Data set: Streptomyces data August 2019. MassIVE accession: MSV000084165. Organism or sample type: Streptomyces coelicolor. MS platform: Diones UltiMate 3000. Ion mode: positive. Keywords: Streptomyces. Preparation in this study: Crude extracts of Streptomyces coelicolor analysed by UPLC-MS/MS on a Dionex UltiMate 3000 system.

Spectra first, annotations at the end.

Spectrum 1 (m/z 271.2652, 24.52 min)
271.2632 100 C17H35O2+ (precursor)
57.0710 54 C4H9+
103.0760 38 C5H11O2+ (loss of C12H24)
71.0864 31 C5H11+
158.1178 23
117.0914 20 C6H13O2+ (loss of C11H22)
69.0708 18 C5H9+
83.0864 18 C6H11+ (loss of C11H24O2)
85.1020 18 C6H13+ (loss of C11H22O2)
97.1019 14 C7H13+ (loss of C10H22O2)
55.0553 12 C4H7+
95.0863 9 C7H11+ (loss of C10H24O2)
253.0979 8
111.0810 7 C7H11O+ (loss of C10H24O)
81.0706 7 C6H9+ (loss of C11H26O2)
97.0654 7 C6H9O+ (loss of C11H26O)
109.1016 6 C8H13+ (loss of C9H22O2)
131.1067 6 C7H15O2+ (loss of C10H20)
Spectrum 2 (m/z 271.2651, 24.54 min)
271.2633 100 C17H35O2+ (precursor)
57.0710 51 C4H9+
103.0760 34 C5H11O2+ (loss of C12H24)
71.0865 27 C5H11+
117.0915 22 C6H13O2+ (loss of C11H22)
69.0709 22 C5H9+
83.0864 18 C6H11+ (loss of C11H24O2)
97.1019 15 C7H13+ (loss of C10H22O2)
85.1020 15 C6H13+ (loss of C11H22O2)
158.1177 12
95.0861 10 C7H11+ (loss of C10H24O2)
55.0553 10 C4H7+
131.1066 8 C7H15O2+ (loss of C10H20)
89.0603 7
253.0978 6
107.0860 6 C8H11+ (loss of C9H24O2)
111.0810 6 C7H11O+ (loss of C10H24O)
97.0654 6 C6H9O+ (loss of C11H26O)
Spectrum 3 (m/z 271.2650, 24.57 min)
271.2632 100 C17H35O2+ (precursor)
57.0710 49 C4H9+
103.0760 31 C5H11O2+ (loss of C12H24)
71.0865 22 C5H11+
117.0915 20 C6H13O2+ (loss of C11H22)
69.0709 19 C5H9+
83.0864 18 C6H11+ (loss of C11H24O2)
158.1176 17
85.1020 16 C6H13+ (loss of C11H22O2)
97.1017 11 C7H13+ (loss of C10H22O2)
55.0554 10 C4H7+
95.0863 9 C7H11+ (loss of C10H24O2)
81.0707 7 C6H9+ (loss of C11H26O2)
253.0973 7
183.1132 6
225.1237 6
121.1015 6 C9H13+ (loss of C8H22O2)
135.1169 6 C10H15+ (loss of C7H20O2)
Spectrum 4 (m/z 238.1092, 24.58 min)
238.1077 100 C12H16NO4+ (precursor)
192.1020 92 C11H14NO2+ (loss of CH2O2)
220.0972 35 C12H14NO3+ (loss of H2O)
220.1331 4
202.0860 3
174.0920 3
152.0529 3
Spectrum 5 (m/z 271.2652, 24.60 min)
271.2633 100 C17H35O2+ (precursor)
57.0710 51 C4H9+
103.0760 38 C5H11O2+ (loss of C12H24)
71.0865 27 C5H11+
69.0709 21 C5H9+
117.0914 20 C6H13O2+ (loss of C11H22)
83.0864 20 C6H11+ (loss of C11H24O2)
85.1021 15 C6H13+ (loss of C11H22O2)
97.1018 13 C7H13+ (loss of C10H22O2)
158.1180 12
55.0554 10 C4H7+
95.0862 10 C7H11+ (loss of C10H24O2)
97.0655 8 C6H9O+ (loss of C11H26O)
183.1128 8
81.0707 7 C6H9+ (loss of C11H26O2)
131.1070 7 C7H15O2+ (loss of C10H20)
107.0860 6 C8H11+ (loss of C9H24O2)
135.1170 6 C10H15+ (loss of C7H20O2)
Spectrum 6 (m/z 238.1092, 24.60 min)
192.1020 100 C11H14NO2+ (loss of CH2O2)
238.1078 99 C12H16NO4+ (precursor)
220.0970 36 C12H14NO3+ (loss of H2O)
174.0917 7 C11H12NO+ (loss of CH2O2 + H2O)
152.0533 3
202.0866 2
Spectrum 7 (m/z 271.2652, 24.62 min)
271.2633 100 C17H35O2+ (precursor)
57.0710 48 C4H9+
103.0760 30 C5H11O2+ (loss of C12H24)
71.0865 27 C5H11+
69.0709 21 C5H9+
117.0915 21 C6H13O2+ (loss of C11H22)
83.0865 19 C6H11+ (loss of C11H24O2)
85.1021 16 C6H13+ (loss of C11H22O2)
97.1017 13 C7H13+ (loss of C10H22O2)
55.0554 10 C4H7+
95.0865 9 C7H11+ (loss of C10H24O2)
158.1175 9
183.1127 8
81.0707 7 C6H9+ (loss of C11H26O2)
121.1013 7 C9H13+ (loss of C8H22O2)
131.1069 6 C7H15O2+ (loss of C10H20)
169.0732 6
89.0604 6
Spectrum 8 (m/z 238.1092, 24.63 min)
192.1021 100 C11H14NO2+ (loss of CH2O2)
238.1075 96 C12H16NO4+ (precursor)
220.0971 37 C12H14NO3+ (loss of H2O)
174.0916 5 C11H12NO+ (loss of CH2O2 + H2O)
202.0860 3
220.1311 2
152.0528 2
Spectrum 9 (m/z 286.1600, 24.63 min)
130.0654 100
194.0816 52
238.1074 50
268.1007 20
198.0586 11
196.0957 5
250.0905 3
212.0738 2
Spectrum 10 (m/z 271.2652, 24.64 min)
271.2632 100 C17H35O2+ (precursor)
57.0710 51 C4H9+
103.0760 35 C5H11O2+ (loss of C12H24)
71.0865 30 C5H11+
69.0709 22 C5H9+
117.0916 22 C6H13O2+ (loss of C11H22)
83.0865 18 C6H11+ (loss of C11H24O2)
85.1019 17 C6H13+ (loss of C11H22O2)
97.1019 12 C7H13+ (loss of C10H22O2)
55.0554 11 C4H7+
95.0862 9 C7H11+ (loss of C10H24O2)
81.0707 9 C6H9+ (loss of C11H26O2)
183.1138 8
131.1068 7 C7H15O2+ (loss of C10H20)
169.0735 7
135.1173 6 C10H15+ (loss of C7H20O2)
253.0972 6
225.0994 6
Spectrum 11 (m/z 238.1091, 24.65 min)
192.1021 100 C11H14NO2+ (loss of CH2O2)
238.1076 95 C12H16NO4+ (precursor)
220.0972 44 C12H14NO3+ (loss of H2O)
174.0913 8 C11H12NO+ (loss of CH2O2 + H2O)
220.1326 4
Spectrum 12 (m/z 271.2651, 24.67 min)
271.2632 100 C17H35O2+ (precursor)
57.0710 49 C4H9+
103.0759 35 C5H11O2+ (loss of C12H24)
71.0865 27 C5H11+
117.0916 23 C6H13O2+ (loss of C11H22)
69.0709 19 C5H9+
83.0863 18 C6H11+ (loss of C11H24O2)
97.1020 12 C7H13+ (loss of C10H22O2)
85.1020 11 C6H13+ (loss of C11H22O2)
183.1123 10
55.0553 10 C4H7+
95.0862 10 C7H11+ (loss of C10H24O2)
169.0733 8
73.0657 8 C4H9O+ (loss of C13H26O)
253.0966 7
81.0707 7 C6H9+ (loss of C11H26O2)
111.0812 6 C7H11O+ (loss of C10H24O)
89.0606 6

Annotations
1 (271.2652): Ion C17H35O2+, likely [M+H]+ of C17H34O2; structure open. Class: Fatty Acyls.
Structure candidates for C17H34O2 [M+H]+, most likely first: Methyl hexadecanoate, CCCCCCCCCCCCCCCC(=O)OC: 0.38; something else: 0.62
2 (271.2651): Ion C17H35O2+, likely [M+H]+ of C17H34O2; structure open. Class: Fatty Acyls.
Structure candidates for C17H34O2 [M+H]+, most likely first: Methyl hexadecanoate, CCCCCCCCCCCCCCCC(=O)OC: 0.38; something else: 0.62
3 (271.2650): Ion C17H35O2+, likely [M+H]+ of C17H34O2; structure open.
Structure candidates for C17H34O2 [M+H]+, most likely first: Methyl hexadecanoate, CCCCCCCCCCCCCCCC(=O)OC: 0.38; something else: 0.62
4 (238.1092): Ion formula C12H16NO4+; adduct and structure open.
5 (271.2652): Ion C17H35O2+, likely [M+H]+ of C17H34O2; structure open. Class: Fatty Acyls.
Structure candidates for C17H34O2 [M+H]+, most likely first: Methyl hexadecanoate, CCCCCCCCCCCCCCCC(=O)OC: 0.38; something else: 0.62
6 (238.1092): Ion formula C12H16NO4+; adduct and structure open.
7 (271.2652): Ion C17H35O2+, likely [M+H]+ of C17H34O2; structure open.
Structure candidates for C17H34O2 [M+H]+, most likely first: Methyl hexadecanoate, CCCCCCCCCCCCCCCC(=O)OC: 0.38; something else: 0.62
8 (238.1092): Ion formula C12H16NO4+; adduct and structure open.
9 (286.1600): Unknown.
10 (271.2652): Ion C17H35O2+, likely [M+H]+ of C17H34O2; structure open.
Structure candidates for C17H34O2 [M+H]+, most likely first: Methyl hexadecanoate, CCCCCCCCCCCCCCCC(=O)OC: 0.38; something else: 0.62
11 (238.1091): Ion formula C12H16NO4+; adduct and structure open.
12 (271.2651): Ion C17H35O2+, likely [M+H]+ of C17H34O2; structure open.
Structure candidates for C17H34O2 [M+H]+, most likely first: Methyl hexadecanoate, CCCCCCCCCCCCCCCC(=O)OC: 0.38; something else: 0.62
